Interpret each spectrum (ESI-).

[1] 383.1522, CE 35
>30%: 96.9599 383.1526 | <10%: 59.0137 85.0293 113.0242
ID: Likely formula C19H28O6S ([M-H]-, ion C19H27O6S-). Estimated probability 0.96. Elutes at 7.1 min.
Ranked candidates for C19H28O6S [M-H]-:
3beta-sulfooxy-16alpha-hydroxy-androst-5-en-17-one, CC12CCC3C(CC=C4CC(OS(=O)(=O)O)CCC43C)C1CC(O)C2=O 0.23
CC12CCC3C(C(O)C=C4CC(OS(=O)(=O)O)CCC43C)C1CCC2=O 0.07
CC12CCC3C(CC=C4CC(O)(OS(=O)(=O)O)CCC43C)C1CCC2=O 0.06
11-ketoetiocholanolone sulfate, CC12CC(=O)C3C(CCC4CC(OS(=O)(=O)O)CCC43C)C1CCC2=O 0.05
19-hydroxy-17-oxoandrost-5-en-3-yl sulfuric acid, CC12CCC3C(CC=C4CC(OS(=O)(=O)O)CCC43CO)C1CCC2=O 0.04
not listed 0.55
Fragment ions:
59.0137 = C2H3O2-
85.0293 = C4H5O2-
96.9599 = HO4S-
113.0242 = C5H5O3-
383.1526 = C19H27O6S- (precursor)

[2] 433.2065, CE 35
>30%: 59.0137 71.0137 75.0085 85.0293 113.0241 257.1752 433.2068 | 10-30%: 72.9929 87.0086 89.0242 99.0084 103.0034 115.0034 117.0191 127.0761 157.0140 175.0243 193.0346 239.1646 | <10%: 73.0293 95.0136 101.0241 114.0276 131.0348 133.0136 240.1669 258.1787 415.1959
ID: Likely formula C20H34O10 ([M-H]-, ion C20H33O10-). Estimated probability 0.98. Elutes at 7.1 min.
Fragment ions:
59.0137 = C2H3O2-
71.0137 = C3H3O2-
72.9929 = C2HO3-
73.0293 = C3H5O2-
75.0085 = C2H3O3-
85.0293 = C4H5O2-
87.0086 = C3H3O3-
89.0242 = C3H5O3-
95.0136 = C5H3O2-
99.0084 = C4H3O3-
101.0241 = C4H5O3-
103.0034 = C3H3O4-
113.0241 = C5H5O3-
115.0034 = C4H3O4-
117.0191 = C4H5O4-
127.0761 = C7H11O2-
131.0348 = C5H7O4-
133.0136 = C4H5O5-
157.0140 = C6H5O5-
175.0243 = C6H7O6-
193.0346 = C6H9O7-
239.1646 = C14H23O3- (loss of C6H10O7)
257.1752 = C14H25O4- (loss of C6H8O6)
415.1959 = C20H31O9- (loss of H2O)
433.2068 = C20H33O10- (precursor)

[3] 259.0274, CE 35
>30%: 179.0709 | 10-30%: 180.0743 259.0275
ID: Likely formula C10H12O6S ([M-H]-, ion C10H11O6S-). Estimated probability 1.00. Elutes at 7.1 min.
Fragment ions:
179.0709 = C10H11O3- (loss of SO3)
259.0275 = C10H11O6S- (precursor)

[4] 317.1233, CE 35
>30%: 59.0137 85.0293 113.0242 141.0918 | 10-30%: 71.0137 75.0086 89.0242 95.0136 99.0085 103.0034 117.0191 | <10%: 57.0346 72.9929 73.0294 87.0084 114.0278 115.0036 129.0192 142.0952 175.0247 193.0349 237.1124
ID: Likely formula C14H22O8 ([M-H]-, ion C14H21O8-). Estimated probability 0.99. Elutes at 7.1 min.
Fragment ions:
57.0346 = C3H5O-
59.0137 = C2H3O2-
71.0137 = C3H3O2-
72.9929 = C2HO3-
73.0294 = C3H5O2-
75.0086 = C2H3O3-
85.0293 = C4H5O2-
87.0084 = C3H3O3-
89.0242 = C3H5O3-
95.0136 = C5H3O2-
99.0085 = C4H3O3-
103.0034 = C3H3O4-
113.0242 = C5H5O3-
115.0036 = C4H3O4-
117.0191 = C4H5O4-
129.0192 = C5H5O4- (loss of C9H16O4)
141.0918 = C8H13O2- (loss of C6H8O6)
175.0247 = C6H7O6- (loss of C8H14O2)
193.0349 = C6H9O7- (loss of C8H12O)
237.1124 = C13H17O4- (loss of CH4O4)

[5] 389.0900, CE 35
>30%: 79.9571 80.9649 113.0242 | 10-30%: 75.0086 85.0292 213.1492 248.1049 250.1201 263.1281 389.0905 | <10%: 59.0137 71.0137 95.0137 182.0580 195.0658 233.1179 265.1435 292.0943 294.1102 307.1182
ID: Likely formula C16H22O9S ([M-H]-, ion C16H21O9S-). Estimated probability 0.95. Elutes at 7.1 min.
Fragment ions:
59.0137 = C2H3O2-
71.0137 = C3H3O2-
75.0086 = C2H3O3-
80.9649 = HO3S-
85.0292 = C4H5O2-
95.0137 = C5H3O2-
113.0242 = C5H5O3-
195.0658 = C10H11O4- (loss of C6H10O5S)
233.1179 = C14H17O3- (loss of C2H4O6S)
248.1049 = C14H16O4-•
250.1201 = C14H18O4-•
263.1281 = C15H19O4- (loss of CH2O5S)
265.1435 = C15H21O4- (loss of CO5S)
307.1182 = C16H19O6- (loss of H2O3S)
389.0905 = C16H21O9S- (precursor)

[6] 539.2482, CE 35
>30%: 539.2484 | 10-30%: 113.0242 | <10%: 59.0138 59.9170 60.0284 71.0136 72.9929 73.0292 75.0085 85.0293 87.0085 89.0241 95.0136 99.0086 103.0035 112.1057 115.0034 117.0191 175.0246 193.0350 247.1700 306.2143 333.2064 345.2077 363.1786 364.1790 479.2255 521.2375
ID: Likely formula C27H40O11 ([M-H]-, ion C27H39O11-). Estimated probability 0.98. Elutes at 7.1 min.
Ranked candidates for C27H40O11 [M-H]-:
CC12CCC(O)CC1CCC1C2C(=O)CC2(C)C1CCC2(O)C(=O)COC1OC(C(=O)O)C(O)C(O)C1O 0.34
CC12CCC(OC3OC(C(=O)O)C(O)C(O)C3O)CC1CCC1C2C(=O)CC2(C)C1CCC2(O)C(=O)CO 0.06
Tetrahydroaldosterone-3-glucuronide, CC12CCC(OC3OC(C(=O)O)C(O)C(O)C3O)CC1CCC1C2C2CC3(C(O)O2)C(C(=O)CO)CCC13 0.04
not listed 0.56
Fragment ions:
59.0138 = C2H3O2-
71.0136 = C3H3O2-
72.9929 = C2HO3-
73.0292 = C3H5O2-
75.0085 = C2H3O3-
85.0293 = C4H5O2-
87.0085 = C3H3O3-
89.0241 = C3H5O3-
95.0136 = C5H3O2-
99.0086 = C4H3O3-
103.0035 = C3H3O4-
113.0242 = C5H5O3-
115.0034 = C4H3O4-
117.0191 = C4H5O4-
175.0246 = C6H7O6-
193.0350 = C6H9O7-
247.1700 = C16H23O2-
333.2064 = C20H29O4-
521.2375 = C27H37O10- (loss of H2O)
539.2484 = C27H39O11- (precursor)

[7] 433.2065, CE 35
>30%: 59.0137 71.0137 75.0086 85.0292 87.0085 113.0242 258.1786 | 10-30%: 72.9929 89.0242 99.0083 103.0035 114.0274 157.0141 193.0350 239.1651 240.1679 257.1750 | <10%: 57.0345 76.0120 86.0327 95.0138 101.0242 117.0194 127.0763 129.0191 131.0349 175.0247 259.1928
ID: Likely formula C20H34O10 ([M-H]-, ion C20H33O10-). Estimated probability 0.97. Elutes at 7.1 min.
Fragment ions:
57.0345 = C3H5O-
59.0137 = C2H3O2-
71.0137 = C3H3O2-
72.9929 = C2HO3-
75.0086 = C2H3O3-
85.0292 = C4H5O2-
87.0085 = C3H3O3-
89.0242 = C3H5O3-
95.0138 = C5H3O2-
99.0083 = C4H3O3-
101.0242 = C4H5O3-
103.0035 = C3H3O4-
113.0242 = C5H5O3-
117.0194 = C4H5O4-
127.0763 = C7H11O2-
129.0191 = C5H5O4-
131.0349 = C5H7O4-
157.0141 = C6H5O5-
175.0247 = C6H7O6-
193.0350 = C6H9O7-
239.1651 = C14H23O3- (loss of C6H10O7)
257.1750 = C14H25O4- (loss of C6H8O6)

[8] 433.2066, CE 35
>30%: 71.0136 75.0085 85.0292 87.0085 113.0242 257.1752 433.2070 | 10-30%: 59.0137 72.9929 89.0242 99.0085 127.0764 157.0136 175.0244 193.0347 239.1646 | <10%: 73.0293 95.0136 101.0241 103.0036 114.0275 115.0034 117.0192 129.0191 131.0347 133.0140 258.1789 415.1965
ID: Likely formula C20H34O10 ([M-H]-, ion C20H33O10-). Estimated probability 0.98. Elutes at 7.1 min.
Fragment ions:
59.0137 = C2H3O2-
71.0136 = C3H3O2-
72.9929 = C2HO3-
73.0293 = C3H5O2-
75.0085 = C2H3O3-
85.0292 = C4H5O2-
87.0085 = C3H3O3-
89.0242 = C3H5O3-
95.0136 = C5H3O2-
99.0085 = C4H3O3-
101.0241 = C4H5O3-
103.0036 = C3H3O4-
113.0242 = C5H5O3-
115.0034 = C4H3O4-
117.0192 = C4H5O4-
127.0764 = C7H11O2-
129.0191 = C5H5O4-
131.0347 = C5H7O4-
133.0140 = C4H5O5-
157.0136 = C6H5O5-
175.0244 = C6H7O6-
193.0347 = C6H9O7-
239.1646 = C14H23O3- (loss of C6H10O7)
257.1752 = C14H25O4- (loss of C6H8O6)
415.1965 = C20H31O9- (loss of H2O)
433.2070 = C20H33O10- (precursor)

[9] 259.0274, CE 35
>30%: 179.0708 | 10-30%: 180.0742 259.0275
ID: Likely formula C10H12O6S ([M-H]-, ion C10H11O6S-). Estimated probability 1.00. Elutes at 7.1 min.
Fragment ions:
179.0708 = C10H11O3- (loss of SO3)
259.0275 = C10H11O6S- (precursor)

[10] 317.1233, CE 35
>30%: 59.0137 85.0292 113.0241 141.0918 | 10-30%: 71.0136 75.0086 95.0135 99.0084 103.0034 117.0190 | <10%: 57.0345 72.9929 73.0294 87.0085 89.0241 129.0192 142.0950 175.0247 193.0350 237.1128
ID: Likely formula C14H22O8 ([M-H]-, ion C14H21O8-). Estimated probability 0.99. Elutes at 7.1 min.
Fragment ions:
57.0345 = C3H5O-
59.0137 = C2H3O2-
71.0136 = C3H3O2-
72.9929 = C2HO3-
73.0294 = C3H5O2-
75.0086 = C2H3O3-
85.0292 = C4H5O2-
87.0085 = C3H3O3-
89.0241 = C3H5O3-
95.0135 = C5H3O2-
99.0084 = C4H3O3-
103.0034 = C3H3O4-
113.0241 = C5H5O3-
117.0190 = C4H5O4-
129.0192 = C5H5O4- (loss of C9H16O4)
141.0918 = C8H13O2- (loss of C6H8O6)
175.0247 = C6H7O6- (loss of C8H14O2)
193.0350 = C6H9O7- (loss of C8H12O)
237.1128 = C13H17O4- (loss of CH4O4)

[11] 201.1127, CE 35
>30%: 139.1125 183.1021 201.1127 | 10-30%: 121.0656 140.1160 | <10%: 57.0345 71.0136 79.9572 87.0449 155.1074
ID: Ion formula C10H17O4-; adduct and structure open. Class: Fatty Acyls. Estimated probability 1.00. Elutes at 7.1 min.
Fragment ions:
57.0345 = C3H5O- (loss of C7H12O3)
71.0136 = C3H3O2- (loss of C7H14O2)
87.0449 = C4H7O2- (loss of C6H10O2)
121.0656 = C8H9O- (loss of C2H8O3)
139.1125 = C9H15O- (loss of CH2O3)
155.1074 = C9H15O2- (loss of CH2O2)
183.1021 = C10H15O3- (loss of H2O)
201.1127 = C10H17O4- (precursor)

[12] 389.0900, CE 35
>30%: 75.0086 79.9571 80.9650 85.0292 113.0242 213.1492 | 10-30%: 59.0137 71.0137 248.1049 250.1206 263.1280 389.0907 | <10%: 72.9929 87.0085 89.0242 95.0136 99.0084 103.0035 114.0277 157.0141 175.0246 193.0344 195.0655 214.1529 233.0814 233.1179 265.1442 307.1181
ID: Likely formula C15H20O7S ([M+HCOO]-, ion C16H21O9S-). This ion alone may not settle the call. Estimated probability 0.89. Elutes at 7.1 min.
Fragment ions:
59.0137 = C2H3O2-
71.0137 = C3H3O2-
72.9929 = C2HO3-
75.0086 = C2H3O3-
80.9650 = HO3S-
85.0292 = C4H5O2-
87.0085 = C3H3O3-
89.0242 = C3H5O3-
95.0136 = C5H3O2-
99.0084 = C4H3O3-
103.0035 = C3H3O4-
113.0242 = C5H5O3-
157.0141 = C6H5O5-
175.0246 = C6H7O6-
193.0344 = C6H9O7- (loss of C10H12O2S)
195.0655 = C10H11O4- (loss of C6H10O5S)
233.0814 = C13H13O4- (loss of C3H8O5S)
233.1179 = C14H17O3- (loss of C2H4O6S)
248.1049 = C14H16O4-•
250.1206 = C14H18O4-•
263.1280 = C15H19O4- (loss of CH2O5S)
265.1442 = C15H21O4- (loss of CO5S)
307.1181 = C16H19O6- (loss of H2O3S)
389.0907 = C16H21O9S- (precursor)

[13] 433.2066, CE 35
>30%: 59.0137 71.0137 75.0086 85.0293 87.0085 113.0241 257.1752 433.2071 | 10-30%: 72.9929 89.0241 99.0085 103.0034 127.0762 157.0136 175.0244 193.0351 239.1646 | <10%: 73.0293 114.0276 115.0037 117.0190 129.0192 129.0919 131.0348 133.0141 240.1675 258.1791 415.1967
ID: Likely formula C20H34O10 ([M-H]-, ion C20H33O10-). Estimated probability 0.98. Elutes at 7.1 min.
Fragment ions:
59.0137 = C2H3O2-
71.0137 = C3H3O2-
72.9929 = C2HO3-
73.0293 = C3H5O2-
75.0086 = C2H3O3-
85.0293 = C4H5O2-
87.0085 = C3H3O3-
89.0241 = C3H5O3-
99.0085 = C4H3O3-
103.0034 = C3H3O4-
113.0241 = C5H5O3-
115.0037 = C4H3O4-
117.0190 = C4H5O4-
127.0762 = C7H11O2-
129.0192 = C5H5O4-
129.0919 = C7H13O2-
131.0348 = C5H7O4-
133.0141 = C4H5O5-
157.0136 = C6H5O5-
175.0244 = C6H7O6-
193.0351 = C6H9O7-
239.1646 = C14H23O3- (loss of C6H10O7)
257.1752 = C14H25O4- (loss of C6H8O6)
415.1967 = C20H31O9- (loss of H2O)
433.2071 = C20H33O10- (precursor)

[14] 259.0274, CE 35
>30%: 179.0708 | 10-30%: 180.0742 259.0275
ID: Ion formula C10H11O6S-; adduct and structure open. Estimated probability 1.00. Elutes at 7.1 min.
Fragment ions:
179.0708 = C10H11O3- (loss of SO3)
259.0275 = C10H11O6S- (precursor)

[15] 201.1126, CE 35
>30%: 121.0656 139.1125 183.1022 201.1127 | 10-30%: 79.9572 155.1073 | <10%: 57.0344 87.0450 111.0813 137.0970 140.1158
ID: Ion formula C10H17O4-; adduct and structure open. Estimated probability 1.00. Elutes at 7.1 min.
Fragment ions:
57.0344 = C3H5O- (loss of C7H12O3)
87.0450 = C4H7O2- (loss of C6H10O2)
111.0813 = C7H11O- (loss of C3H6O3)
121.0656 = C8H9O- (loss of C2H8O3)
137.0970 = C9H13O- (loss of CH2O2 + H2O)
139.1125 = C9H15O- (loss of CH2O3)
155.1073 = C9H15O2- (loss of CH2O2)
183.1022 = C10H15O3- (loss of H2O)
201.1127 = C10H17O4- (precursor)

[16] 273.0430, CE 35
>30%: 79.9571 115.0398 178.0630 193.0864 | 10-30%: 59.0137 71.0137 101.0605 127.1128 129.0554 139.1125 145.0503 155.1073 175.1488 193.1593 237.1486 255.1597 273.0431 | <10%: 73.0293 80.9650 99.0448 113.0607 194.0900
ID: Likely formula C11H14O6S ([M-H]-, ion C11H13O6S-). Class: Organic sulfuric acids and derivatives. Estimated probability 1.00. Elutes at 7.1 min.
Ranked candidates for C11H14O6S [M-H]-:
(2,6-dimethoxy-4-prop-2-enylphenyl) hydrogen sulfate, C=CCc1cc(OC)c(OS(=O)(=O)O)c(OC)c1 0.27
not listed 0.73
Fragment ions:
59.0137 = C2H3O2-
71.0137 = C3H3O2-
73.0293 = C3H5O2-
80.9650 = HO3S- (loss of C11H12O3)
99.0448 = C5H7O2- (loss of C6H6O4S)
101.0605 = C5H9O2- (loss of C6H4O4S)
113.0607 = C6H9O2- (loss of C5H4O4S)
115.0398 = C5H7O3- (loss of C6H6O3S)
129.0554 = C6H9O3- (loss of C5H4O3S)
145.0503 = C6H9O4- (loss of C5H4O2S)
178.0630 = C10H10O3-•
193.0864 = C11H13O3- (loss of SO3)
273.0431 = C11H13O6S- (precursor)

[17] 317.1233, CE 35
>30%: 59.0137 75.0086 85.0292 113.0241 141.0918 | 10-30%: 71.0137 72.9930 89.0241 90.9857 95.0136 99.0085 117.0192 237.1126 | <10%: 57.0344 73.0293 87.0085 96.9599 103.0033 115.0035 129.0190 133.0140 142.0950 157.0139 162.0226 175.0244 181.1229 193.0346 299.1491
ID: Likely formula C14H22O8 ([M-H]-, ion C14H21O8-). Estimated probability 0.98. Elutes at 7.1 min.
Fragment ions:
57.0344 = C3H5O-
59.0137 = C2H3O2-
71.0137 = C3H3O2-
72.9930 = C2HO3-
73.0293 = C3H5O2-
75.0086 = C2H3O3-
85.0292 = C4H5O2-
87.0085 = C3H3O3-
89.0241 = C3H5O3-
95.0136 = C5H3O2-
99.0085 = C4H3O3-
103.0033 = C3H3O4-
113.0241 = C5H5O3-
115.0035 = C4H3O4-
117.0192 = C4H5O4-
129.0190 = C5H5O4- (loss of C9H16O4)
133.0140 = C4H5O5- (loss of C10H16O3)
141.0918 = C8H13O2- (loss of C6H8O6)
157.0139 = C6H5O5- (loss of C8H16O3)
175.0244 = C6H7O6- (loss of C8H14O2)
181.1229 = C11H17O2- (loss of C3H4O6)
193.0346 = C6H9O7- (loss of C8H12O)
237.1126 = C13H17O4- (loss of CH4O4)

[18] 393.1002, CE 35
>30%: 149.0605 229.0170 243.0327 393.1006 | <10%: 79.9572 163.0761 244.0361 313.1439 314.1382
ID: Ion formula C19H21O7S-; adduct and structure open. Estimated probability 0.97. Elutes at 7.1 min.
Fragment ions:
149.0605 = C9H9O2-
163.0761 = C10H11O2-
229.0170 = C9H9O5S- (loss of C10H12O2)
243.0327 = C10H11O5S- (loss of C9H10O2)
313.1439 = C19H21O4- (loss of SO3)
393.1006 = C19H21O7S- (precursor)

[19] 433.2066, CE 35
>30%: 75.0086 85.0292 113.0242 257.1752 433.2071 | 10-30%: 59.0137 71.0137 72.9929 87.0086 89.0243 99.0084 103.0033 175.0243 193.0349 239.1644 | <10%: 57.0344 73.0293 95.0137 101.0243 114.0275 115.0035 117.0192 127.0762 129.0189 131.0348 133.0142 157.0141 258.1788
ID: Ion formula C20H33O10-; adduct and structure open. Estimated probability 1.00. Elutes at 7.1 min.
Fragment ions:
57.0344 = C3H5O-
59.0137 = C2H3O2-
71.0137 = C3H3O2-
72.9929 = C2HO3-
73.0293 = C3H5O2-
75.0086 = C2H3O3-
85.0292 = C4H5O2-
87.0086 = C3H3O3-
89.0243 = C3H5O3-
95.0137 = C5H3O2-
99.0084 = C4H3O3-
101.0243 = C4H5O3-
103.0033 = C3H3O4-
113.0242 = C5H5O3-
115.0035 = C4H3O4-
117.0192 = C4H5O4-
127.0762 = C7H11O2-
129.0189 = C5H5O4-
131.0348 = C5H7O4-
133.0142 = C4H5O5-
157.0141 = C6H5O5-
175.0243 = C6H7O6-
193.0349 = C6H9O7-
239.1644 = C14H23O3- (loss of C6H10O7)
257.1752 = C14H25O4- (loss of C6H8O6)
433.2071 = C20H33O10- (precursor)

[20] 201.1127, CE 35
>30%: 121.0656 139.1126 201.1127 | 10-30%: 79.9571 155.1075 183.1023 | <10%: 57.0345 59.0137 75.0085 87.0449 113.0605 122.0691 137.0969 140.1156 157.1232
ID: Ion formula C10H17O4-; adduct and structure open. Estimated probability 1.00. Elutes at 7.2 min.
Fragment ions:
57.0345 = C3H5O- (loss of C7H12O3)
59.0137 = C2H3O2- (loss of C8H14O2)
75.0085 = C2H3O3- (loss of C8H14O)
87.0449 = C4H7O2- (loss of C6H10O2)
113.0605 = C6H9O2- (loss of C4H8O2)
121.0656 = C8H9O- (loss of C2H8O3)
137.0969 = C9H13O- (loss of CH2O2 + H2O)
139.1126 = C9H15O- (loss of CH2O3)
155.1075 = C9H15O2- (loss of CH2O2)
157.1232 = C9H17O2- (loss of CO2)
183.1023 = C10H15O3- (loss of H2O)
201.1127 = C10H17O4- (precursor)

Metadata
MS platform: Thermo Orbitrap Exploris 480
This injection: run type: pooled QC; chromatography: Reversed phase; ACQUITY UPLC HSS C18 (100 x 2.1mm,1.8um); material: Urine
Project: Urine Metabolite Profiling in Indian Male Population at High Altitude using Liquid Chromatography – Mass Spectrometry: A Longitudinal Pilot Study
